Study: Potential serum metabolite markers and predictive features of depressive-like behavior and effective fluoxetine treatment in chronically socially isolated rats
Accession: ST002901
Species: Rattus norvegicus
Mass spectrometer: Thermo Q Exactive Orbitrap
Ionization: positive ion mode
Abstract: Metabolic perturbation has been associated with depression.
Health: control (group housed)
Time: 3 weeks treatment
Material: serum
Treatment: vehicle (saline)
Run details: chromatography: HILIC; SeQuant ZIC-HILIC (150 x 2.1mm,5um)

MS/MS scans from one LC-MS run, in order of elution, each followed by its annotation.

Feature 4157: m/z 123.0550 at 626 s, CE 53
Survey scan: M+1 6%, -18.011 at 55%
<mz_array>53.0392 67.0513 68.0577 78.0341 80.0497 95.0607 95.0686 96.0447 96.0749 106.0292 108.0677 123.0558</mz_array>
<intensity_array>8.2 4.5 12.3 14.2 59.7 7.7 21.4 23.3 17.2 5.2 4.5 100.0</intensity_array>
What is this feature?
C6H6N2O, seen as [M+H]+; assigned to Nicotinamide, NC(=O)c1cccnc1. Likely class: Pyridines and derivatives. (p = 0.93).
Peak formulas, by exact mass: 123.0558 = C6H7N2O+ precursor; 106.0292 = C6H4NO+ (loss of NH3); 96.0447 = C5H6NO+ (loss of HCN); 95.0607 = C5H7N2+ (loss of CO); 80.0497 = C5H6N+ (loss of HNCO); 78.0341 = C5H4N+ (loss of CH3NO); 53.0392 = C4H5+ (loss of C2H2N2O)
Possible structures for C6H6N2O [M+H]+ (probability): Nicotinamide, NC(=O)c1cccnc1, p=0.93; something else, p=0.07

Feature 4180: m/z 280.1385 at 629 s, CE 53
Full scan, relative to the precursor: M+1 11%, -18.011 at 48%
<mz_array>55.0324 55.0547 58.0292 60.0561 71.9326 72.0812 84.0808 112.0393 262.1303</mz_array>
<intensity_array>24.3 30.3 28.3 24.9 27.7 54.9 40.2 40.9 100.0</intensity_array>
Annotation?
C11H22NO7+; most likely C11H21NO7 as [M+H]+. No structure assigned. (p = 0.92).
Peak formulas, by exact mass: 262.1303 = C11H20NO6+ (loss of H2O); 112.0393 = C5H6NO2+; 84.0808 = C5H10N+; 72.0812 = C4H10N+; 58.0292 = C2H4NO+; 55.0547 = C4H7+
Possible structures for C11H21NO7 [M+H]+ (probability): N-(1-deoxy-fructopyranos-1-yl)-valine betaine, CC(C)C(NCC1(O)OCC(O)C(O)C1O)C(=O)O, p=0.07; CC(C)C(NCC(=O)C(O)C(O)C(O)CO)C(=O)O, p=0.05; CC(C)C(N)C(=O)C(=O)C(O)C(O)C(O)C(O)CO, p=0.05; CC(C)C(N)C(=O)OCC1(O)OC(CO)C(O)C1O, p=0.05; CC(C)C(N)C(=O)OCC(O)C(O)C(O)C(O)C=O, p=0.04; something else, p=0.74

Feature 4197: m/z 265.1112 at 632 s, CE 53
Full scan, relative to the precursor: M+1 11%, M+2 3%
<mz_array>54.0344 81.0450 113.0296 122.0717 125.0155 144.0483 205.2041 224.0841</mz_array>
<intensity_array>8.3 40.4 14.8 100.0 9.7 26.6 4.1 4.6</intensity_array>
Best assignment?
Putatively Thiamine (C12H17N4OS, [M]+): Cc1ncc(C[n+]2csc(CCO)c2C)c(=N)[nH]1. Class: Organoheterocyclic compounds / Diazines.
Peak formulas, by exact mass: 144.0483 = C6H10NOS+; 122.0717 = C6H8N3+ (*Cc1cnc(C)[nH]c1=N); 81.0450 = C4H5N2+; 54.0344 = C3H4N+

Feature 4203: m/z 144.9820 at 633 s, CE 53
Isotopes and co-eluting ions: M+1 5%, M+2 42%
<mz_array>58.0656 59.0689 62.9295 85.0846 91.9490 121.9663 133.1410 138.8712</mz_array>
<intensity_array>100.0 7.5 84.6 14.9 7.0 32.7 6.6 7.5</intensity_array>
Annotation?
No confident match or formula.

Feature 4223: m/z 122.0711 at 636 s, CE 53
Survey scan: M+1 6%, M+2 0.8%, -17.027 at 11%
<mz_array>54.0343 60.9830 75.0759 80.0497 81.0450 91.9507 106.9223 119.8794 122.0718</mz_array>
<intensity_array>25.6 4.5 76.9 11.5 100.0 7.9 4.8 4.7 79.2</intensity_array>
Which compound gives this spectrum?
Ion formula C6H8N3+; adduct and structure open. (p = 1.00).
Peak formulas, by exact mass: 122.0718 = C6H8N3+ precursor; 81.0450 = C4H5N2+ (loss of C2H3N); 80.0497 = C5H6N+ (loss of CH2N2); 54.0343 = C3H4N+ (loss of C3H4N2)

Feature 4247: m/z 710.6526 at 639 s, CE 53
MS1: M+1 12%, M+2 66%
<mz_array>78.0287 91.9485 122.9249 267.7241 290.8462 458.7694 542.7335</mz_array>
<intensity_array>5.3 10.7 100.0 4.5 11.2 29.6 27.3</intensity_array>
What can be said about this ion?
Unassigned.

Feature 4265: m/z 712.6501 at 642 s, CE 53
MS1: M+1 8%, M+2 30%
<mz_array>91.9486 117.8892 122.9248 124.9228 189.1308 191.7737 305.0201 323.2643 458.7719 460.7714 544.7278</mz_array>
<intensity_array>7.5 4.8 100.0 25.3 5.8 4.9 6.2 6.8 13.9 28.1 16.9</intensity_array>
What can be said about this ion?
No annotation.

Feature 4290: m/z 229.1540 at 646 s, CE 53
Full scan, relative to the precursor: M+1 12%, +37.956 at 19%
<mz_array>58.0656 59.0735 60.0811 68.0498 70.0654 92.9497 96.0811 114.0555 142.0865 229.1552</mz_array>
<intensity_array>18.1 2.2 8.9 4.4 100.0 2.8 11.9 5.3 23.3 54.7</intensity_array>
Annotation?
Ion formula C11H21N2O3+; adduct and structure open. Likely class: Carboxylic acids and derivatives. (p = 0.99).
Peak formulas, by exact mass: 229.1552 = C11H21N2O3+ precursor; 142.0865 = C7H12NO2+ (loss of C4H9NO); 114.0555 = C5H8NO2+; 96.0811 = C6H10N+; 70.0654 = C4H8N+; 68.0498 = C4H6N+; 60.0811 = C3H10N+; 58.0656 = C3H8N+
Possible structures for C11H20N2O3 [M]+ (probability): Tmap, CC(C(=O)N1CCCC1C(=O)[O-])[N+](C)(C)C, p=0.30; something else, p=0.70

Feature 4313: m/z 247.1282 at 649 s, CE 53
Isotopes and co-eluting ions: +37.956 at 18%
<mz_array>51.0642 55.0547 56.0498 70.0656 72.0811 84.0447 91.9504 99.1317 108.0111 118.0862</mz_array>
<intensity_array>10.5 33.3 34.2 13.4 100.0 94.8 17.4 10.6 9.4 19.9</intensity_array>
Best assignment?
C10H19N2O5+; most likely C10H18N2O5 as [M+H]+. No structure assigned. Likely class: Carboxylic acids and derivatives. (p = 0.96).
Peak formulas, by exact mass: 118.0862 = C5H12NO2+; 84.0447 = C4H6NO+; 72.0811 = C4H10N+; 70.0656 = C4H8N+; 56.0498 = C3H6N+; 55.0547 = C4H7+
Possible structures for C10H18N2O5 [M+H]+ (probability): gamma-glutamylvaline, CC(C)C(NC(=O)CCC(N)C(=O)O)C(=O)O, p=0.29; H-glu-val-oh, CC(C)C(NC(=O)C(N)CCC(=O)O)C(=O)O, p=0.11; something else, p=0.60

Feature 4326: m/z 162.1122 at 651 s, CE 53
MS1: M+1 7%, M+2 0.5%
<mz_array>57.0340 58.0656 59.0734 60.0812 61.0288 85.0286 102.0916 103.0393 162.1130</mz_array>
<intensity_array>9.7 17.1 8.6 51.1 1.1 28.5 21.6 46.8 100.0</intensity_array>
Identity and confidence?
Ion formula C7H16NO3+; adduct and structure open. Likely class: Organonitrogen compounds. (p = 1.00).
Peak formulas, by exact mass: 162.1130 = C7H16NO3+ precursor; 103.0393 = C4H7O3+ (loss of C3H9N); 102.0916 = C5H12NO+ (loss of C2H4O2); 85.0286 = C4H5O2+ (loss of C3H11NO); 60.0812 = C3H10N+; 58.0656 = C3H8N+; 57.0340 = C3H5O+

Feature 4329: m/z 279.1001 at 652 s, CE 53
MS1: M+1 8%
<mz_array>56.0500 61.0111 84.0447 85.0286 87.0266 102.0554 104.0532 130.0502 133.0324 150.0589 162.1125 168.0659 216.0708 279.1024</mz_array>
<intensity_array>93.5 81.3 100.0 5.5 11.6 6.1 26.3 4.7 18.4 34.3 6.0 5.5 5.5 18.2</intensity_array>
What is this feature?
Tentative: gamma-Glutamylmethionine (C10H18N2O5S, [M+H]+), CSCCC(NC(=O)CCC(N)C(=O)O)C(=O)O, or a close isomer. (Organic acids and derivatives / Carboxylic acids and derivatives).
Peak formulas, by exact mass: 279.1024 = C10H19N2O5S+ precursor; 168.0659 = C8H10NO3+; 150.0589 = C5H12NO2S+; 133.0324 = C5H9O2S+; 130.0502 = C5H8NO3+; 104.0532 = C4H10NS+; 102.0554 = C4H8NO2+; 87.0266 = C4H7S+; 84.0447 = C4H6NO+; 61.0111 = C2H5S+; 56.0500 = C3H6N+

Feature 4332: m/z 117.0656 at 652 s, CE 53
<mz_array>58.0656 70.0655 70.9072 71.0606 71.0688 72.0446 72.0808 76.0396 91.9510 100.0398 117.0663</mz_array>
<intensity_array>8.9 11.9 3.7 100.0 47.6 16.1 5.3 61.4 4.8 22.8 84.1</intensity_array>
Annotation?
Ion formula C4H9N2O2+; adduct and structure open. Likely class: Carboxylic acids and derivatives. (p = 1.00).
Peak formulas, by exact mass: 117.0663 = C4H9N2O2+ precursor; 100.0398 = C4H6NO2+ (loss of NH3); 76.0396 = C2H6NO2+ (loss of C2H3N); 72.0446 = C3H6NO+ (loss of CH3NO); 71.0606 = C3H7N2+ (loss of CH2O2); 58.0656 = C3H8N+ (loss of CHNO2)

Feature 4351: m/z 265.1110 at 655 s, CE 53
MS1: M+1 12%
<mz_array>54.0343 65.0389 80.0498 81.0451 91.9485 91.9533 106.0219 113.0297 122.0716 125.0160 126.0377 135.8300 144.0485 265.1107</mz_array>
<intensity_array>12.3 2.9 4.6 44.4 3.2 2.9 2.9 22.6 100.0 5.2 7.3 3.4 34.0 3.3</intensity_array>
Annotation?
Level 2: Thiamine | C12H17N4OS | [M]+ | [nH]1c(C)ncc(C[n+]2csc(CCO)c2C)c1=N. Compound class: Organoheterocyclic compounds / Diazines.
Peak formulas, by exact mass: 265.1107 = C12H17N4OS+ precursor; 144.0485 = C6H10NOS+; 126.0377 = C6H8NS+; 122.0716 = C6H8N3+ (*Cc1cnc(C)[nH]c1=N); 81.0451 = C4H5N2+; 80.0498 = C5H6N+; 54.0343 = C3H4N+

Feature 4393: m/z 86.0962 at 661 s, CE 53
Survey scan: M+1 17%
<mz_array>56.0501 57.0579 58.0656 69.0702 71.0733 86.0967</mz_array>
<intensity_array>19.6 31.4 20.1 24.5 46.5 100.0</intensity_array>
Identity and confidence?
Unassigned.

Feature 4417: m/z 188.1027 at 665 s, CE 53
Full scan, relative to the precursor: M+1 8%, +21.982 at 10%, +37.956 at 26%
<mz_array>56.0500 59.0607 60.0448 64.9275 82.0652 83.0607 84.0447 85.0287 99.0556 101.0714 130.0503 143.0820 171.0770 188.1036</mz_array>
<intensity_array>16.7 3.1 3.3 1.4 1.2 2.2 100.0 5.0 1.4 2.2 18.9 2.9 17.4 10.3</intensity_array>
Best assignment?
C7H14N3O3+; most likely C7H13N3O3 as [M+H]+. No structure assigned. Likely class: Carboxylic acids and derivatives. (p = 0.97).
Peak formulas, by exact mass: 188.1036 = C7H14N3O3+ precursor; 171.0770 = C7H11N2O3+ (loss of NH3); 130.0503 = C5H8NO3+ (loss of C2H6N2); 85.0287 = C4H5O2+; 84.0447 = C4H6NO+; 56.0500 = C3H6N+
Possible structures for C7H13N3O3 [M+H]+ (probability): CC(=N)NC(=O)CCC(N)C(=O)O (in silico), p=0.16; 5-amino-2-(1-aminoethylideneamino)-5-oxopentanoic acid, CC(N)=NC(CCC(N)=O)C(=O)O, p=0.06; N-acetyl-2-aminopentanediamide, CC(=O)NC(=O)C(N)CCC(N)=O, p=0.05; CC(=O)NC(CCC(=N)N)C(=O)O (in silico), p=0.04; something else, p=0.69

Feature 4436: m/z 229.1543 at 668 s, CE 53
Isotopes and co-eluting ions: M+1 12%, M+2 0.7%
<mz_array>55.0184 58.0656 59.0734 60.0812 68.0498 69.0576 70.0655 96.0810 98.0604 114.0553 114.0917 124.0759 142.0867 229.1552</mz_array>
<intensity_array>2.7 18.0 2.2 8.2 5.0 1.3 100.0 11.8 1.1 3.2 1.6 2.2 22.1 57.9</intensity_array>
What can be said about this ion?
Ion formula C11H21N2O3+; adduct and structure open. Likely class: Carboxylic acids and derivatives. (p = 0.99).
Peak formulas, by exact mass: 229.1552 = C11H21N2O3+ precursor; 142.0867 = C7H12NO2+ (loss of C4H9NO); 96.0810 = C6H10N+; 70.0655 = C4H8N+; 68.0498 = C4H6N+; 60.0812 = C3H10N+; 58.0656 = C3H8N+
Possible structures for C11H20N2O3 [M]+ (probability): Tmap, CC(C(=O)N1CCCC1C(=O)[O-])[N+](C)(C)C, p=0.30; something else, p=0.70

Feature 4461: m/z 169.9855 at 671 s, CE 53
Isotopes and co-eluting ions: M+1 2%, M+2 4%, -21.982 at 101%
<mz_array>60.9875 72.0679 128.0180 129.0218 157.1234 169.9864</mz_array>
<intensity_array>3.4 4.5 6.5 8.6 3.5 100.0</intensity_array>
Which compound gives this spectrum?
Not annotated.

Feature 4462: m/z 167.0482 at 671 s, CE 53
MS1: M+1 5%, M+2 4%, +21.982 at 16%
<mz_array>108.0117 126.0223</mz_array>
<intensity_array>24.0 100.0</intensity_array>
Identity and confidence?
Ion formula C4H11N2O3S+; adduct and structure open. Likely class: Organic sulfonic acids and derivatives. (p = 0.99).
Peak formulas, by exact mass: 126.0223 = C2H8NO3S+ (loss of C2H3N); 108.0117 = C2H6NO2S+ (loss of C2H5NO)

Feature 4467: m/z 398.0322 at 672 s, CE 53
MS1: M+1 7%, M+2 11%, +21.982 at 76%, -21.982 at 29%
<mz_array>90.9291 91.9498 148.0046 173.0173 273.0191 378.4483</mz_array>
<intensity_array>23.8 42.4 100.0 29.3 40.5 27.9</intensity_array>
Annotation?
No annotation.

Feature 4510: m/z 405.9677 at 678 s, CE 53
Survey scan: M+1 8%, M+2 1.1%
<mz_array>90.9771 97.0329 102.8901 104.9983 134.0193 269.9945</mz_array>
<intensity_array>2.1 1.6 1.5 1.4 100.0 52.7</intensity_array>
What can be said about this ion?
Unassigned.

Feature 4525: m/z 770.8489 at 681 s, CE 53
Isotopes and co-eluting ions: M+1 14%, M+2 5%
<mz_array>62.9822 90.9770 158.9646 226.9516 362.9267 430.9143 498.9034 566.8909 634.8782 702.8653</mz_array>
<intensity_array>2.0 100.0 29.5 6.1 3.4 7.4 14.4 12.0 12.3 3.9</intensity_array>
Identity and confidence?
No confident match or formula.

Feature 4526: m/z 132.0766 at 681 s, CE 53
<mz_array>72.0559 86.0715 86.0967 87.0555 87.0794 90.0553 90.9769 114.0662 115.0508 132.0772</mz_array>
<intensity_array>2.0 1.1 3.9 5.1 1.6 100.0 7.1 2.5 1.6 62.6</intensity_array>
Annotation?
[M+H]+ of Creatine (C4H9N3O2); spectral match. CN(CC(=O)O)C(=N)N. (Organic acids and derivatives / Carboxylic acids and derivatives).
Peak formulas, by exact mass: 132.0772 = C4H10N3O2+ precursor; 115.0508 = C4H7N2O2+ (loss of NH3); 114.0662 = C4H8N3O+ (loss of H2O); 90.0553 = C3H8NO2+ (loss of CH2N2); 87.0555 = C3H7N2O+ (loss of CH3NO)

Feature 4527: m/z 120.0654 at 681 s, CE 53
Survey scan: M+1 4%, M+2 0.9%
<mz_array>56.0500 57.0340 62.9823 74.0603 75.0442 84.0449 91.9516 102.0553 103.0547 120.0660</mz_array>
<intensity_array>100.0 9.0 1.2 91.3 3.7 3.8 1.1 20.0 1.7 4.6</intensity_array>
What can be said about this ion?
C4H10NO3+; most likely C4H9NO3 as [M+H]+. No structure assigned. Likely class: Carboxylic acids and derivatives. (p = 1.00).
Peak formulas, by exact mass: 120.0660 = C4H10NO3+ precursor; 102.0553 = C4H8NO2+ (loss of H2O); 74.0603 = C3H8NO+ (loss of CH2O2); 57.0340 = C3H5O+ (loss of CH5NO2); 56.0500 = C3H6N+ (loss of CH2O2 + H2O)
Possible structures for C4H9NO3 [M+H]+ (probability): threonine, CC(O)C(N)C(=O)O, p=0.16; something else, p=0.84

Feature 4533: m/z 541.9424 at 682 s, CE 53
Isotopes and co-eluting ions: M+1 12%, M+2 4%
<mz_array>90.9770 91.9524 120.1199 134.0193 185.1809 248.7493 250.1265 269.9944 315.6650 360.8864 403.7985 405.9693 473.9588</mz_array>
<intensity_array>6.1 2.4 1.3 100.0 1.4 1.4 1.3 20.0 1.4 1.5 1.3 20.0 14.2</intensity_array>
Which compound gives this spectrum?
Not annotated.

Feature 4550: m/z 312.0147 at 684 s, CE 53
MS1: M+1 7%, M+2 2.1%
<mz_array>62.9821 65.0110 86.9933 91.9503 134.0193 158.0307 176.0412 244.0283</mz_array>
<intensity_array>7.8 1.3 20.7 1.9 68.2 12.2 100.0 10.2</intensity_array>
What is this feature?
No annotation.

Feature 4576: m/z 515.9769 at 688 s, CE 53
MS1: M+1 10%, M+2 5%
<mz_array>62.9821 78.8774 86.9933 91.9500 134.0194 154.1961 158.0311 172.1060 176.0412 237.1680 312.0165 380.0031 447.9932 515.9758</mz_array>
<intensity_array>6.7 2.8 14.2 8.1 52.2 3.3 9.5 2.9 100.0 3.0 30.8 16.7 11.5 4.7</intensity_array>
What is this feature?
No confident match or formula.

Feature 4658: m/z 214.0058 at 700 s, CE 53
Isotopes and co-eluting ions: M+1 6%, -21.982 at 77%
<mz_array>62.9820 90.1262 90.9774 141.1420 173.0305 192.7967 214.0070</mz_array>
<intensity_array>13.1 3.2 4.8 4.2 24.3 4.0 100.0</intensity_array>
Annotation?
Unknown.

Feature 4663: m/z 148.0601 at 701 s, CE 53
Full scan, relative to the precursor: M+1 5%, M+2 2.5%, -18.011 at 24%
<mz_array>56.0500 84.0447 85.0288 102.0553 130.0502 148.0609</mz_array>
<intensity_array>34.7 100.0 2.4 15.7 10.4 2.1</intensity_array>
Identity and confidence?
C5H9NO4, seen as [M+H]+; assigned to glutamic acid, NC(CCC(=O)O)C(=O)O. Likely class: Carboxylic acids and derivatives. (p = 0.92).
Peak formulas, by exact mass: 148.0609 = C5H10NO4+ precursor; 130.0502 = C5H8NO3+ (loss of H2O); 102.0553 = C4H8NO2+ (loss of CH2O2); 84.0447 = C4H6NO+ (loss of CH2O2 + H2O); 56.0500 = C3H6N+ (loss of C2H4O4)
Possible structures for C5H9NO4 [M+H]+ (probability): glutamic acid, NC(CCC(=O)O)C(=O)O, p=0.92; something else, p=0.08

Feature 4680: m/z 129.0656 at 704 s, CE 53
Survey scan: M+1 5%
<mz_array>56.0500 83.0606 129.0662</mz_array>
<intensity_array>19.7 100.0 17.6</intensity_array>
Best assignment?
C5H9N2O2+; most likely C5H8N2O2 as [M+H]+. No structure assigned. Likely class: Carboxylic acids and derivatives. (p = 0.98).
Peak formulas, by exact mass: 129.0662 = C5H9N2O2+ precursor; 83.0606 = C4H7N2+ (loss of CH2O2); 56.0500 = C3H6N+ (loss of C2H3NO2)
Possible structures for C5H8N2O2 [M+H]+ (probability): 1,2,5,6-tetrahydropyrimidine-6-carboxylic acid, O=C(O)C1CC=NCN1, p=0.10; 1,4,5,6-tetrahydropyridazine-6-carboxylic acid, O=C(O)C1CCC=NN1, p=0.07; 2-Amino-4-cyanobutanoic acid, N#CCCC(N)C(=O)O, p=0.05; something else, p=0.78

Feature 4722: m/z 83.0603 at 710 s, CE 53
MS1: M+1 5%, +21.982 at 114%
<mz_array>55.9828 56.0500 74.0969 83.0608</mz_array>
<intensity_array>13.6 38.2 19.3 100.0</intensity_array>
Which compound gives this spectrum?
Ion formula C4H7N2+; adduct and structure open. Possibly formed in the source. (p = 1.00).
Peak formulas, by exact mass: 83.0608 = C4H7N2+ precursor; 56.0500 = C3H6N+ (loss of HCN)
